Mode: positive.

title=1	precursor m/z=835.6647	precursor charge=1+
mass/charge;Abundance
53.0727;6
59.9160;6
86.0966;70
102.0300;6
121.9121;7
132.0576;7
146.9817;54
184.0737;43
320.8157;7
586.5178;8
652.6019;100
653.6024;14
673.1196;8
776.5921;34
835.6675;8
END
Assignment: Lipid SM 42:2;O2 (C47H93N2O6P, [M+Na]+); chains and positions are not fixed. (p = 0.92). It comes off at 509 s.
Assigned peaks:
m/z 86.0966 C5H12N+
m/z 146.9817 C2H5NaO4P+
m/z 776.5921 C44H84NNaO6P+ loss of C3H9N
m/z 835.6675 C47H93N2NaO6P+ (precursor)

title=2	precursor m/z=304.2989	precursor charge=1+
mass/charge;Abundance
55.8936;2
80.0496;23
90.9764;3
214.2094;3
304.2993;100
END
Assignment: Ion formula C21H38N+; adduct and structure open. Class: Pyridines and derivatives. (p = 1.00). It comes off at 542 s.
Assigned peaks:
m/z 80.0496 C5H6N+
m/z 304.2993 C21H38N+ (precursor)

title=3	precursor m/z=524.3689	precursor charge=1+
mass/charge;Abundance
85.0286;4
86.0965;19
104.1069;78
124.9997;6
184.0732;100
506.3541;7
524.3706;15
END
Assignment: lysophosphatidylcholine; LPC 18:0; C26H54NO7P; [M+H]+. It comes off at 504 s.
Assigned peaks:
m/z 85.0286 C4H5O2+
m/z 86.0965 C5H12N+
m/z 104.1069 C5H14NO+
m/z 124.9997 C2H6O4P+
m/z 184.0732 C5H15NO4P+
m/z 524.3706 C26H55NO7P+ (precursor)

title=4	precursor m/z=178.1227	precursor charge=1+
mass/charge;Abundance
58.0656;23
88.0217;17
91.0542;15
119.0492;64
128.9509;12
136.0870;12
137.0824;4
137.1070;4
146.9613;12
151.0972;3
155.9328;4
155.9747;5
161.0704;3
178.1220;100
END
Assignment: Ion formula C11H16NO+; adduct and structure open. (p = 1.00). It comes off at 540 s.
Structure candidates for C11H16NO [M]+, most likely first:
40% trimethyl(phenacyl)azanium, C[N+](C)(C)CC(=O)c1ccccc1
14% (2-formylphenyl)methyl-trimethylazanium, C[N+](C)(C)Cc1ccccc1C=O
10% (3-formylphenyl)methyl-trimethylazanium, C[N+](C)(C)Cc1cccc(C=O)c1
3% (4-formylphenyl)methyl-trimethylazanium, C[N+](C)(C)Cc1ccc(C=O)cc1
33% not listed
Assigned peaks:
m/z 58.0656 C3H8N+
m/z 91.0542 C7H7+ loss of C4H9NO
m/z 119.0492 C8H7O+ loss of C3H9N
m/z 178.1220 C11H16NO+ (precursor)

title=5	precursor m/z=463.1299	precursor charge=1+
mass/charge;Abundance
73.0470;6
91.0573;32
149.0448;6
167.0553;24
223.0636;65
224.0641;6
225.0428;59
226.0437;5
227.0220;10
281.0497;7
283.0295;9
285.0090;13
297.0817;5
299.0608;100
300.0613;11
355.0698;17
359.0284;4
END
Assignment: Ion formula C23H22F3N2O3S+; adduct and structure open. (p = 0.92). It comes off at 536 s.
Assigned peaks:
m/z 91.0573 C4H11S+
m/z 297.0817 C20H10FN2+
m/z 299.0608 C16H13NO3S+•
m/z 359.0284 C17H9F2N2O3S+

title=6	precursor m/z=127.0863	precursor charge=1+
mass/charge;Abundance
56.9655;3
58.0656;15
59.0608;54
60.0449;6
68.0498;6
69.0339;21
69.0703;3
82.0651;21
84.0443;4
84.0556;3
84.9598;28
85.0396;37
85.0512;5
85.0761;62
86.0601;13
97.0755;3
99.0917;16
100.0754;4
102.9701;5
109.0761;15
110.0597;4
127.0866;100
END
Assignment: Ion formula C6H11N2O+; adduct and structure open. (p = 0.99). It comes off at 527 s.
Assigned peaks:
m/z 58.0656 C3H8N+ loss of C3H3NO
m/z 59.0608 C2H7N2+ loss of C4H4O
m/z 60.0449 C2H6NO+ loss of C4H5N
m/z 68.0498 C4H6N+ loss of C2H5NO
m/z 69.0339 C4H5O+ loss of C2H6N2
m/z 69.0703 C5H9+ loss of CH2N2O
m/z 82.0651 C5H8N+ loss of CH3NO
m/z 84.0443 C4H6NO+ loss of C2H5N
m/z 85.0396 C3H5N2O+ loss of C3H6
m/z 85.0761 C4H9N2+ loss of C2H2O
m/z 86.0601 C4H8NO+ loss of C2H3N
m/z 97.0755 C5H9N2+ loss of CH2O
m/z 99.0917 C5H11N2+ loss of CO
m/z 100.0754 C5H10NO+ loss of HCN
m/z 109.0761 C6H9N2+ loss of H2O
m/z 110.0597 C6H8NO+ loss of NH3
m/z 127.0866 C6H11N2O+ (precursor)

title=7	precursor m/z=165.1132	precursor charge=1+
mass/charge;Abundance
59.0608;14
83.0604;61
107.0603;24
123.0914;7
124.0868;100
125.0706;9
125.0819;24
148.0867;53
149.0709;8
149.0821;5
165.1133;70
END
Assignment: Ion formula C8H13N4+; adduct and structure open. (p = 1.00). It comes off at 546 s.
Assigned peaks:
m/z 59.0608 C2H7N2+
m/z 83.0604 C4H7N2+ loss of C4H6N2
m/z 107.0603 C6H7N2+ loss of C2H6N2
m/z 123.0914 C7H11N2+ loss of CH2N2
m/z 124.0868 C6H10N3+ loss of C2H3N
m/z 125.0819 C5H9N4+ loss of C3H4
m/z 148.0867 C8H10N3+ loss of NH3
m/z 149.0821 C7H9N4+ loss of CH4
m/z 165.1133 C8H13N4+ (precursor)

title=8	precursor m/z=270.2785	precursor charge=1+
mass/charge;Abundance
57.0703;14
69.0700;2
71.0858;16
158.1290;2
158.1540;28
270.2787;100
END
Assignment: Ion C17H36NO+, likely [M+H]+ of C17H35NO; structure open. (p = 0.97). It comes off at 547 s.
Structure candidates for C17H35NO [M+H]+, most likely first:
28% N,N-bis(2-ethylhexyl)formamide, CCCCC(CC)CN(C=O)CC(CC)CCCC
6% N,N-dioctylformamide, CCCCCCCCN(C=O)CCCCCCCC
4% N-octylnonanamide, CCCCCCCCNC(=O)CCCCCCCC
62% not listed
Assigned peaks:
m/z 57.0703 C4H9+
m/z 69.0700 C5H9+
m/z 71.0858 C5H11+
m/z 158.1540 C9H20NO+
m/z 270.2787 C17H36NO+ (precursor)

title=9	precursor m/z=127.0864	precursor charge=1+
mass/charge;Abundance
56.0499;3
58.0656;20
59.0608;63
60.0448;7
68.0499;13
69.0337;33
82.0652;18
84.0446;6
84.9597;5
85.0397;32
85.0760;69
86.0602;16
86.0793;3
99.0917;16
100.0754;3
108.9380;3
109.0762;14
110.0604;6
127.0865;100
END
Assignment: Ion formula C6H11N2O+; adduct and structure open. (p = 1.00). It comes off at 558 s.
Assigned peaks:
m/z 56.0499 C3H6N+ loss of C3H5NO
m/z 58.0656 C3H8N+ loss of C3H3NO
m/z 59.0608 C2H7N2+ loss of C4H4O
m/z 60.0448 C2H6NO+ loss of C4H5N
m/z 68.0499 C4H6N+ loss of C2H5NO
m/z 69.0337 C4H5O+ loss of C2H6N2
m/z 82.0652 C5H8N+ loss of CH3NO
m/z 84.0446 C4H6NO+ loss of C2H5N
m/z 85.0397 C3H5N2O+ loss of C3H6
m/z 85.0760 C4H9N2+ loss of C2H2O
m/z 86.0602 C4H8NO+ loss of C2H3N
m/z 99.0917 C5H11N2+ loss of CO
m/z 100.0754 C5H10NO+ loss of HCN
m/z 109.0762 C6H9N2+ loss of H2O
m/z 110.0604 C6H8NO+ loss of NH3
m/z 127.0865 C6H11N2O+ (precursor)

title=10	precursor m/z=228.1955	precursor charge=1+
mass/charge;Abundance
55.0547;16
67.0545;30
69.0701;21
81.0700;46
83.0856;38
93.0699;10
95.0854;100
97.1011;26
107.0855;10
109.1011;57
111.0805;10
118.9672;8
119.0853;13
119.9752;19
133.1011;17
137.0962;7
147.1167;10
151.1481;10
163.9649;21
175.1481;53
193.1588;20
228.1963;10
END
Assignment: Ion formula C13H26NO2+; adduct and structure open. Class: Fatty Acyls. (p = 1.00). It comes off at 562 s.
Assigned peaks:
m/z 55.0547 C4H7+
m/z 67.0545 C5H7+
m/z 69.0701 C5H9+
m/z 81.0700 C6H9+
m/z 83.0856 C6H11+
m/z 93.0699 C7H9+
m/z 95.0854 C7H11+
m/z 97.1011 C7H13+
m/z 107.0855 C8H11+
m/z 109.1011 C8H13+
m/z 111.0805 C7H11O+
m/z 119.0853 C9H11+
m/z 133.1011 C10H13+ loss of C3H13NO2
m/z 147.1167 C11H15+ loss of C2H11NO2
m/z 151.1481 C11H19+ loss of C2H7NO2
m/z 175.1481 C13H19+ loss of 2 H2O + NH3
m/z 193.1588 C13H21O+ loss of H2O + NH3
m/z 228.1963 C13H26NO2+ (precursor)

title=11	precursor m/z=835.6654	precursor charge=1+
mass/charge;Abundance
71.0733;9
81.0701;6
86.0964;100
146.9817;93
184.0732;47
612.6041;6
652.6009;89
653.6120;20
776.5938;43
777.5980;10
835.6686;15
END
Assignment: Ion C47H93N2NaO6P+, likely [M+Na]+ of C47H93N2O6P; structure open. Class: Sphingolipids. (p = 0.97). It comes off at 540 s.
Assigned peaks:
m/z 81.0701 C6H9+
m/z 86.0964 C5H12N+
m/z 146.9817 C2H5NaO4P+
m/z 612.6041 C40H79NNaO+
m/z 776.5938 C44H84NNaO6P+ loss of C3H9N
m/z 835.6686 C47H93N2NaO6P+ (precursor)

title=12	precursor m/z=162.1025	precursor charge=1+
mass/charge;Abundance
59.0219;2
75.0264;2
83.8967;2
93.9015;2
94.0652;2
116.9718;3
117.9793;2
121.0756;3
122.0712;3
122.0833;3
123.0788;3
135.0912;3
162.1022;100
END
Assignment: Ion formula C9H12N3+; adduct and structure open. (p = 0.95). It comes off at 537 s.
Assigned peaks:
m/z 94.0652 C6H8N+ loss of C3H4N2
m/z 121.0756 C7H9N2+ loss of C2H3N
m/z 122.0712 C6H8N3+ loss of C3H4
m/z 122.0833 C7H10N2+•
m/z 123.0788 C6H9N3+•
m/z 135.0912 C8H11N2+ loss of HCN
m/z 162.1022 C9H12N3+ (precursor)

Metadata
Source: Homo sapiens
MS platform: Q Exactive
This injection: method: Luna 1.6 um C18 PS; extract: 80% ethanol; material: serum (NIST SRM 1950); dose: dilution factor 1
Title: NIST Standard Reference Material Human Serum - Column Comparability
